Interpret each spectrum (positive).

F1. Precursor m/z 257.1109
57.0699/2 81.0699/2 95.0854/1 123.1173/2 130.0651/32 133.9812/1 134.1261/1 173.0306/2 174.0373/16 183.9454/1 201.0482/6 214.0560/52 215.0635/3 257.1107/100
C15H17N2S+; most likely C15H16N2S as [M+H]+. No structure assigned. (p = 0.98). RT = 9.4 min.
Peak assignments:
  m/z 81.0699 C6H9+
  m/z 130.0651 C9H8N+
  m/z 174.0373 C10H8NS+ (C5H9N lost)
  m/z 201.0482 C11H9N2S+ (C4H8 lost)
  m/z 214.0560 C12H10N2S+•
  m/z 215.0635 C12H11N2S+ (C3H6 lost)
  m/z 257.1107 precursor
Ranked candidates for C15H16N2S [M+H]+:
  CC(C)Cc1nc(-c2c[nH]c3ccccc23)cs1 (in silico), p=10%
  CC(C)Cc1ncc(-c2c[nH]c3ccccc23)s1 (in silico), p=3%
  none of these, p=87%

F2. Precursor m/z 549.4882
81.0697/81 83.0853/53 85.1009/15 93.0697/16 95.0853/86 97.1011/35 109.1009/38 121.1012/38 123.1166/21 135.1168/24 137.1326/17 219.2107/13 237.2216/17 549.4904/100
Ion formula C35H65O4+; adduct and structure open. (p = 1.00). RT = 10.4 min.
Peak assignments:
  m/z 81.0697 C6H9+
  m/z 83.0853 C6H11+
  m/z 85.1009 C6H13+
  m/z 93.0697 C7H9+
  m/z 95.0853 C7H11+
  m/z 97.1011 C7H13+
  m/z 109.1009 C8H13+
  m/z 121.1012 C9H13+
  m/z 123.1166 C9H15+
  m/z 135.1168 C10H15+
  m/z 137.1326 C10H17+
  m/z 219.2107 C16H27+
  m/z 237.2216 C16H29O+
  m/z 549.4904 precursor

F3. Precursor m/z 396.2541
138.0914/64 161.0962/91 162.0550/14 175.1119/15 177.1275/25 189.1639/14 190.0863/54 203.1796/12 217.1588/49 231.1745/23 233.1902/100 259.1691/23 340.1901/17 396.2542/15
C25H34NO3+; most likely C25H33NO3 as [M+H]+. No structure assigned. (p = 0.85). RT = 10.5 min.
Peak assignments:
  m/z 138.0914 C8H12NO+
  m/z 161.0962 C11H13O+
  m/z 162.0550 C9H8NO2+
  m/z 175.1119 C12H15O+
  m/z 177.1275 C12H17O+
  m/z 189.1639 C14H21+
  m/z 190.0863 C11H12NO2+
  m/z 203.1796 C15H23+
  m/z 217.1588 C15H21O+
  m/z 231.1745 C16H23O+
  m/z 233.1902 C16H25O+
  m/z 259.1691 C17H23O2+
  m/z 340.1901 C21H26NO3+ (C4H8 lost)
  m/z 396.2542 precursor

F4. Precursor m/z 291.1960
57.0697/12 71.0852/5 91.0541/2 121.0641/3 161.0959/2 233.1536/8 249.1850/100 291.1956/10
Ion formula C18H27O3+; adduct and structure open. (p = 1.00). RT = 10.6 min.
Peak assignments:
  m/z 57.0697 C4H9+
  m/z 71.0852 C5H11+
  m/z 233.1536 C15H21O2+ (C3H6O lost)
  m/z 249.1850 C16H25O2+ (C2H2O lost)
  m/z 291.1956 precursor

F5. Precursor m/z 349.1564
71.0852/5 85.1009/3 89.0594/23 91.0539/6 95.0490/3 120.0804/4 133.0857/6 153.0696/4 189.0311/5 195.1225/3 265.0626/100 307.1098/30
C19H26O4P+; most likely C19H25O4P as [M+H]+. No structure assigned. Class: Organic phosphoric acids and derivatives. (p = 0.98). RT = 10.5 min.
Peak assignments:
  m/z 71.0852 C5H11+
  m/z 91.0539 C7H7+
  m/z 189.0311 C7H10O4P+
  m/z 265.0626 C13H14O4P+ (C6H12 lost)
  m/z 307.1098 C16H20O4P+ (C3H6 lost)
Ranked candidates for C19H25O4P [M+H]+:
  methyl bis(2-propan-2-ylphenyl) phosphate, COP(=O)(Oc1ccccc1C(C)C)Oc1ccccc1C(C)C, p=18%
  COP(=O)(Oc1ccc(C(C)C)cc1)Oc1ccc(C(C)C)cc1 (in silico), p=3%
  none of these, p=79%

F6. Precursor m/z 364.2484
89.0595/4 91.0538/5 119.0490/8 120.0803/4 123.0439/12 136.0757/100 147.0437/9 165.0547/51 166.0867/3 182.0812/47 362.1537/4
[M+H]+, C21H33NO4, CCCCCCCCCCCC(=O)NC(Cc1ccc(O)cc1)C(=O)O, N-Dodecanoyl-L-Tyrosine [level 2] Chain isomers are possible. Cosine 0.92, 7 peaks. RT = 9.7 min.
Peak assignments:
  m/z 91.0538 C7H7+
  m/z 119.0490 C8H7O+
  m/z 123.0439 C7H7O2+
  m/z 136.0757 C8H10NO+
  m/z 147.0437 C9H7O2+
  m/z 165.0547 C9H9O3+
  m/z 182.0812 C9H12NO3+

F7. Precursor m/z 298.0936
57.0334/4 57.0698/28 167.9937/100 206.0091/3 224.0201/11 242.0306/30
C14H20NO2S2+; most likely C14H19NO2S2 as [M+H]+. No structure assigned. (p = 1.00). RT = 9.5 min.
Peak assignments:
  m/z 57.0698 C4H9+
  m/z 167.9937 C7H6NS2+
  m/z 224.0201 C10H10NOS2+ (C4H10O lost)
  m/z 242.0306 C10H12NO2S2+ (C4H8 lost)
Ranked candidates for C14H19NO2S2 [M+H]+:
  CC(C)(C)OCC(O)CSc1nc2ccccc2s1 (in silico), p=16%
  none of these, p=84%

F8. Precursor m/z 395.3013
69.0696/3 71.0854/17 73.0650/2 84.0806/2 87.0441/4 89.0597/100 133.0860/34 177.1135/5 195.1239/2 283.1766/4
C20H43O7+; most likely C20H42O7 as [M+H]+. No structure assigned. (p = 0.98). RT = 9.3 min.
Peak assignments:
  m/z 71.0854 C5H11+
  m/z 89.0597 C4H9O2+
  m/z 133.0860 C6H13O3+
Ranked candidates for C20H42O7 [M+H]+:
  CCCCCCCCOCCOCCOCCOCCOCCOCCO, p=46%
  none of these, p=54%

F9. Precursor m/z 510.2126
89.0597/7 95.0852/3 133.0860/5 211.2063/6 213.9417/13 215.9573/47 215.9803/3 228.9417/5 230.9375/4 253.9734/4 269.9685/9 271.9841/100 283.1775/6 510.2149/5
Unknown. RT = 10.3 min

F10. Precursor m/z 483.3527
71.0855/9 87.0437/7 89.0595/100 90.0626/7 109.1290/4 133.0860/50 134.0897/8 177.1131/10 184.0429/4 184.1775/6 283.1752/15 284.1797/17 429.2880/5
C24H51O9+; most likely C24H50O9 as [M+H]+. No structure assigned. (p = 0.97). RT = 9.3 min.
Peak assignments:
  m/z 71.0855 C5H11+
  m/z 87.0437 C4H7O2+
  m/z 89.0595 C4H9O2+
  m/z 133.0860 C6H13O3+
  m/z 283.1752 C12H27O7+
Ranked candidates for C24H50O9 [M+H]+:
  CCCCCCCCOCCOCCOCCOCCOCCOCCOCCOCCO, p=30%
  none of these, p=70%

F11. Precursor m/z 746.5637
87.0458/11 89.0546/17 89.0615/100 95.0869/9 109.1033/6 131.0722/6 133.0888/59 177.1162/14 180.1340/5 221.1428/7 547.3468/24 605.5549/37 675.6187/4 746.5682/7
No confident match or formula. RT = 9.6 min

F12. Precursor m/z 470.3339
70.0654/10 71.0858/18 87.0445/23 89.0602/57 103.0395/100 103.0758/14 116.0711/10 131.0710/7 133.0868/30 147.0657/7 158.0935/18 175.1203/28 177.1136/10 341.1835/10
Ion formula C22H48NO9+; adduct and structure open. (p = 1.00). RT = 9.4 min.
Peak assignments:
  m/z 71.0858 C5H11+
  m/z 87.0445 C4H7O2+
  m/z 89.0602 C4H9O2+
  m/z 103.0395 C4H7O3+
  m/z 103.0758 C5H11O2+
  m/z 131.0710 C6H11O3+
  m/z 133.0868 C6H13O3+
  m/z 147.0657 C6H11O4+

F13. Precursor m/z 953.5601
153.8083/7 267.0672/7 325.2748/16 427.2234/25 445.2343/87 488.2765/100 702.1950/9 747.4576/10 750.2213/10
Ion formula C44H88N2NaO14P2+; adduct and structure open. Class: Glycerophospholipids. (p = 0.90). RT = 10.1 min

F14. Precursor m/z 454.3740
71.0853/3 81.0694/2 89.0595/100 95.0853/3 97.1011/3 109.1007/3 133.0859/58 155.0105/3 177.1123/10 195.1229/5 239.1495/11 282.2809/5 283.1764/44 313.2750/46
C23H52NO7+; most likely C23H48O7 as [M+NH4]+. No structure assigned. Class: Organooxygen compounds. (p = 0.95). RT = 10.5 min.
Peak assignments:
  m/z 89.0595 C4H9O2+
  m/z 133.0859 C6H13O3+
  m/z 177.1123 C8H17O4+
  m/z 195.1229 C8H19O5+
  m/z 239.1495 C10H23O6+
Ranked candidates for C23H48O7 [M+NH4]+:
  CCCCCCCCCCCOCCOCCOCCOCCOCCOCCO, p=13%
  CCCCCCCCCC(C)OCCOCCOCCOCCOCCOCCO (in silico), p=11%
  CCCCCCC(CCCC)OCCOCCOCCOCCOCCOCCO, p=3%
  CCCCCCCCC(CC)OCCOCCOCCOCCOCCOCCO (in silico), p=3%
  none of these, p=70%

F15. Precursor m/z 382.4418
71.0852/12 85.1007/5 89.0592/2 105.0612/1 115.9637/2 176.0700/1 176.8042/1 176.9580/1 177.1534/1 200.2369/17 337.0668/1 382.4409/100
Ion formula C26H56N+; adduct and structure open. Class: Organonitrogen compounds. (p = 1.00). RT = 10.2 min.
Peak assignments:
  m/z 71.0852 C5H11+
  m/z 85.1007 C6H13+
  m/z 200.2369 C13H30N+
  m/z 382.4409 precursor

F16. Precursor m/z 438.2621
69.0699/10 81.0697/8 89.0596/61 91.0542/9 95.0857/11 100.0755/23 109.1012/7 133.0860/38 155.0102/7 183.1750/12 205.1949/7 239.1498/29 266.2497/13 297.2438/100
[M+H]+ of LPE 15:1, C20H40NO7P (rule-based lipid annotation). Double-bond position and branching are not determined. RT = 9.4 min.
Peak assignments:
  m/z 69.0699 C5H9+
  m/z 81.0697 C6H9+
  m/z 89.0596 C4H9O2+
  m/z 91.0542 C7H7+
  m/z 95.0857 C7H11+
  m/z 100.0755 C5H10NO+
  m/z 109.1012 C8H13+
  m/z 133.0860 C6H13O3+
  m/z 155.0102 C3H8O5P+
  m/z 183.1750 C12H23O+
  m/z 205.1949 C15H25+

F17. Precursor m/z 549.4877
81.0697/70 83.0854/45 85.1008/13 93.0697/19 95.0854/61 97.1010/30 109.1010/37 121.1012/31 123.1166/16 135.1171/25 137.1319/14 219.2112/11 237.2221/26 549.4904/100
Ion formula C35H65O4+; adduct and structure open. Class: Glycerolipids. (p = 1.00). RT = 10.0 min.
Peak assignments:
  m/z 81.0697 C6H9+
  m/z 83.0854 C6H11+
  m/z 85.1008 C6H13+
  m/z 93.0697 C7H9+
  m/z 95.0854 C7H11+
  m/z 97.1010 C7H13+
  m/z 109.1010 C8H13+
  m/z 121.1012 C9H13+
  m/z 123.1166 C9H15+
  m/z 135.1171 C10H15+
  m/z 137.1319 C10H17+
  m/z 219.2112 C16H27+
  m/z 237.2221 C16H29O+
  m/z 549.4904 precursor

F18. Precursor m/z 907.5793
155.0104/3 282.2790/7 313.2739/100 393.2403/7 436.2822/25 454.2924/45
Ion formula C42H89N2O14P2+; adduct and structure open. Class: Glycerophospholipids. (p = 0.99). RT = 10.3 min.
Peak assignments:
  m/z 282.2790 C18H36NO+
  m/z 313.2739 C19H37O3+
  m/z 393.2403 C19H38O6P+
  m/z 436.2822 C21H43NO6P+
  m/z 454.2924 C21H45NO7P+

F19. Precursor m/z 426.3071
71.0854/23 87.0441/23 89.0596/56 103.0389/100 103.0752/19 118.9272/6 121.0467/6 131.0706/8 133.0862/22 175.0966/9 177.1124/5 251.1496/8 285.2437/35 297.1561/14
C20H44NO8+; most likely C20H40O8 as [M+NH4]+. No structure assigned. (p = 0.98). RT = 9.4 min.
Peak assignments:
  m/z 71.0854 C5H11+
  m/z 87.0441 C4H7O2+
  m/z 89.0596 C4H9O2+
  m/z 103.0389 C4H7O3+
  m/z 103.0752 C5H11O2+
  m/z 131.0706 C6H11O3+
  m/z 133.0862 C6H13O3+
  m/z 175.0966 C8H15O4+
  m/z 177.1124 C8H17O4+
  m/z 251.1496 C11H23O6+

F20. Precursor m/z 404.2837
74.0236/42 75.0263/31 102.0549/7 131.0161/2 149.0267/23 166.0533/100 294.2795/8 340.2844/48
C21H42NO4S+; most likely C21H41NO4S as [M+H]+. No structure assigned. Class: Carboxylic acids and derivatives. (p = 0.99). RT = 10.6 min.
Peak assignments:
  m/z 74.0236 C2H4NO2+
  m/z 75.0263 C3H7S+
  m/z 102.0549 C4H8NO2+
  m/z 149.0267 C5H9O3S+
  m/z 166.0533 C5H12NO3S+
  m/z 294.2795 C19H36NO+
  m/z 340.2844 C20H38NO3+ (CH4OS lost)
Ranked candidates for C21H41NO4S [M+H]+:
  2-(hexadecanoylamino)-4-methylsulfinylbutanoic acid, CCCCCCCCCCCCCCCC(=O)NC(CCS(C)=O)C(=O)O (in silico), p=16%
  none of these, p=84%

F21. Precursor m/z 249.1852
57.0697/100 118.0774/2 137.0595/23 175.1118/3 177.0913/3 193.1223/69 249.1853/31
Ion formula C16H25O2+; adduct and structure open. (p = 1.00). RT = 10.0 min.
Peak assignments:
  m/z 57.0697 C4H9+
  m/z 137.0595 C8H9O2+
  m/z 193.1223 C12H17O2+ (C4H8 lost)
  m/z 249.1853 precursor

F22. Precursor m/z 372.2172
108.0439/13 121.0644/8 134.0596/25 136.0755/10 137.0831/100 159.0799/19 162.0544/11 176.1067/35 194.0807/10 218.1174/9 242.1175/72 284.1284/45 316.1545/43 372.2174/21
Ion formula C22H30NO4+; adduct and structure open. (p = 1.00). RT = 10.6 min.
Peak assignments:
  m/z 108.0439 C6H6NO+
  m/z 121.0644 C8H9O+
  m/z 134.0596 C8H8NO+
  m/z 136.0755 C8H10NO+
  m/z 137.0831 C8H11NO+•
  m/z 159.0799 C11H11O+
  m/z 162.0544 C9H8NO2+
  m/z 176.1067 C11H14NO+
  m/z 194.0807 C10H12NO3+
  m/z 218.1174 C13H16NO2+
  m/z 242.1175 C15H16NO2+
  m/z 284.1284 C17H18NO3+ (C5H12O lost)
  m/z 316.1545 C18H22NO4+ (C4H8 lost)
  m/z 372.2174 precursor

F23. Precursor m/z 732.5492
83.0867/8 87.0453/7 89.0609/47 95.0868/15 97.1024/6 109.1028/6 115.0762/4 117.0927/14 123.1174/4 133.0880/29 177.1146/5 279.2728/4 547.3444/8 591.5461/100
Unknown. RT = 9.6 min

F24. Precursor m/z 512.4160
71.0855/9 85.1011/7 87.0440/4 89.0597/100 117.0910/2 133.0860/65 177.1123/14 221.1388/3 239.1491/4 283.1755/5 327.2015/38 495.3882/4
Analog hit: Polidocanol | CCCCCCCCCCCCOCCOCCOCCOCCOCCOCCOCCOCCOCCO | [M+NH4]+ | delta -88.0524 | -C4H8O2. So [M+NH4]+ of C26H54O8. Treat the relationship as a lead only. RT = 10.6 min.
Peak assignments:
  m/z 71.0855 C5H11+
  m/z 85.1011 C6H13+
  m/z 87.0440 C4H7O2+
  m/z 89.0597 C4H9O2+
  m/z 117.0910 C6H13O2+
  m/z 133.0860 C6H13O3+
  m/z 177.1123 C8H17O4+
  m/z 221.1388 C10H21O5+
  m/z 239.1491 C10H23O6+
  m/z 283.1755 C12H27O7+
  m/z 327.2015 C14H31O8+
  m/z 495.3882 C26H55O8+ (NH3 lost)

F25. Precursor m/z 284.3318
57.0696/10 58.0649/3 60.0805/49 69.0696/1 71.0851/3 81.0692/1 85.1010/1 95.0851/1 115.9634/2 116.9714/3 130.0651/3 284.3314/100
Ion formula C19H42N+; adduct and structure open. (p = 1.00). RT = 9.8 min.
Peak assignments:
  m/z 57.0696 C4H9+
  m/z 58.0649 C3H8N+
  m/z 60.0805 C3H10N+
  m/z 71.0851 C5H11+
  m/z 284.3314 precursor

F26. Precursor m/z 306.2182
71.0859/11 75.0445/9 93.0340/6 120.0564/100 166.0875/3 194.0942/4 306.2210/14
C17H28N3O2+; most likely C17H27N3O2 as [M+H]+. No structure assigned. (p = 0.97). RT = 9.9 min.
Peak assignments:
  m/z 71.0859 C5H11+
  m/z 75.0445 C3H7O2+
  m/z 93.0340 C6H5O+
  m/z 120.0564 C6H6N3+
  m/z 306.2210 precursor
Ranked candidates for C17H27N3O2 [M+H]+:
  CCCCC(CC)COCC(O)Cn1nnc2ccccc21 (in silico), p=15%
  none of these, p=85%

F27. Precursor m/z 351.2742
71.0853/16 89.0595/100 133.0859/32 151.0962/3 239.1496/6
C18H39O6+; most likely C18H38O6 as [M+H]+. No structure assigned. (p = 0.99). RT = 9.3 min.
Peak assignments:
  m/z 71.0853 C5H11+
  m/z 89.0595 C4H9O2+
  m/z 133.0859 C6H13O3+
  m/z 239.1496 C10H23O6+
Ranked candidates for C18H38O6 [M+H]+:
  3,6,9,12,15-Pentaoxatricosan-1-ol, CCCCCCCCOCCOCCOCCOCCOCCO, p=50%
  CCCCCC(CC)OCCOCCOCCOCCOCCO, p=4%
  none of these, p=46%

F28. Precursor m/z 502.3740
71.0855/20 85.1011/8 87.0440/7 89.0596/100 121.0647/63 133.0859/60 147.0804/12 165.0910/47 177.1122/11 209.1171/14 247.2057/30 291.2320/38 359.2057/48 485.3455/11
Ion formula C27H52NO7+; adduct and structure open. (p = 1.00). RT = 10.6 min.
Peak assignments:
  m/z 71.0855 C5H11+
  m/z 85.1011 C6H13+
  m/z 87.0440 C4H7O2+
  m/z 121.0647 C8H9O+
  m/z 147.0804 C10H11O+
  m/z 165.0910 C10H13O2+
  m/z 209.1171 C12H17O3+
  m/z 247.2057 C17H27O+
  m/z 359.2057 C18H31O7+
  m/z 485.3455 C27H49O7+ (NH3 lost)

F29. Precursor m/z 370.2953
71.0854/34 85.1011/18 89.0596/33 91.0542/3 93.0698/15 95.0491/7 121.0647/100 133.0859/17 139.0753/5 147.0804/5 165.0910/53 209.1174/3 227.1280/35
C21H40NO4+; most likely C21H36O4 as [M+NH4]+. No structure assigned. (p = 0.98). RT = 10.7 min.
Peak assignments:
  m/z 71.0854 C5H11+
  m/z 85.1011 C6H13+
  m/z 93.0698 C7H9+
  m/z 95.0491 C6H7O+
  m/z 121.0647 C8H9O+
  m/z 139.0753 C8H11O2+
  m/z 147.0804 C10H11O+
  m/z 165.0910 C10H13O2+
  m/z 227.1280 C12H19O4+
Ranked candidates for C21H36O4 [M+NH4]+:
  CCCCCCC(C)(C)c1ccc(OCCOCCOCCO)cc1, p=29%
  none of these, p=71%

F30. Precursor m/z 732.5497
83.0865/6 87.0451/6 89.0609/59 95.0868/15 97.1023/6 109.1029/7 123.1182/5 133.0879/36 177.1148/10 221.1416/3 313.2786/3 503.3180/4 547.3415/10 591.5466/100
No confident match or formula. RT = 9.8 min

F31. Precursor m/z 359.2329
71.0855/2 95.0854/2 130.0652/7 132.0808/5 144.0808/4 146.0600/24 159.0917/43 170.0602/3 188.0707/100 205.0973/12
[M+H]+ of C10:0 N-Acyl Tryptophan (C21H30N2O3); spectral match. CCCCCCCCCC(=O)NC(Cc1c[nH]c2ccccc12)C(=O)O. RT = 9.6 min.
Peak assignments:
  m/z 95.0854 C7H11+
  m/z 130.0652 C9H8N+ indolylmethyl (quinolinium)
  m/z 132.0808 C9H10N+ (piece *Cc1c[nH]c2ccccc12)
  m/z 144.0808 C10H10N+
  m/z 146.0600 C9H8NO+
  m/z 159.0917 C10H11N2+ tryptophan immonium
  m/z 170.0602 C11H8NO+
  m/z 188.0707 C11H10NO2+ (piece *C(Cc1c[nH]c2ccccc12)C(=O)O)
  m/z 205.0973 C11H13N2O2+ (piece *NC(Cc1c[nH]c2ccccc12)C(=O)O)

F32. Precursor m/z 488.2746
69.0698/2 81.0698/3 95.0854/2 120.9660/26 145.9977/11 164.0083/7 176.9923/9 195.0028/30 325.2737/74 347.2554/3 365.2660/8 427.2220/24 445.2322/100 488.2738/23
Ion formula C22H44NNaO7P+; adduct and structure open. (p = 1.00). RT = 10.1 min.
Peak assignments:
  m/z 145.9977 C2H6NNaO3P+
  m/z 164.0083 C2H8NNaO4P+
  m/z 176.9923 C3H7NaO5P+
  m/z 195.0028 C3H9NaO6P+
  m/z 325.2737 C20H37O3+
  m/z 365.2660 C20H38NaO4+
  m/z 427.2220 C20H37NaO6P+ (C2H7NO lost)
  m/z 445.2322 C20H39NaO7P+ (C2H5N lost)
  m/z 488.2738 precursor

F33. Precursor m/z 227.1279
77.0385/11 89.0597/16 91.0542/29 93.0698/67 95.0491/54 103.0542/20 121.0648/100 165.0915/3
Ion formula C12H19O4+; adduct and structure open. Class: Phenol ethers. (p = 1.00) May be an in-source fragment of F29. RT = 10.7 min.
Peak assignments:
  m/z 77.0385 C6H5+
  m/z 89.0597 C4H9O2+
  m/z 91.0542 C7H7+
  m/z 93.0698 C7H9+
  m/z 95.0491 C6H7O+
  m/z 103.0542 C8H7+
  m/z 121.0648 C8H9O+

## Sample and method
Source: Escherichia coli
Acquired on: Orbitrap ID-X
Preparation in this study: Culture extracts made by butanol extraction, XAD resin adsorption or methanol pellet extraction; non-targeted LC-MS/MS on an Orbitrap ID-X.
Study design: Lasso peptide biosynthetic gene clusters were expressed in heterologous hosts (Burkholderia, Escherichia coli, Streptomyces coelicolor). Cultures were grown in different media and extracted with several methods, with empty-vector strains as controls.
Method: Orbitrap ID-X LC-MS/MS
Medium: LB
Extract: methanol pellet extraction
Study: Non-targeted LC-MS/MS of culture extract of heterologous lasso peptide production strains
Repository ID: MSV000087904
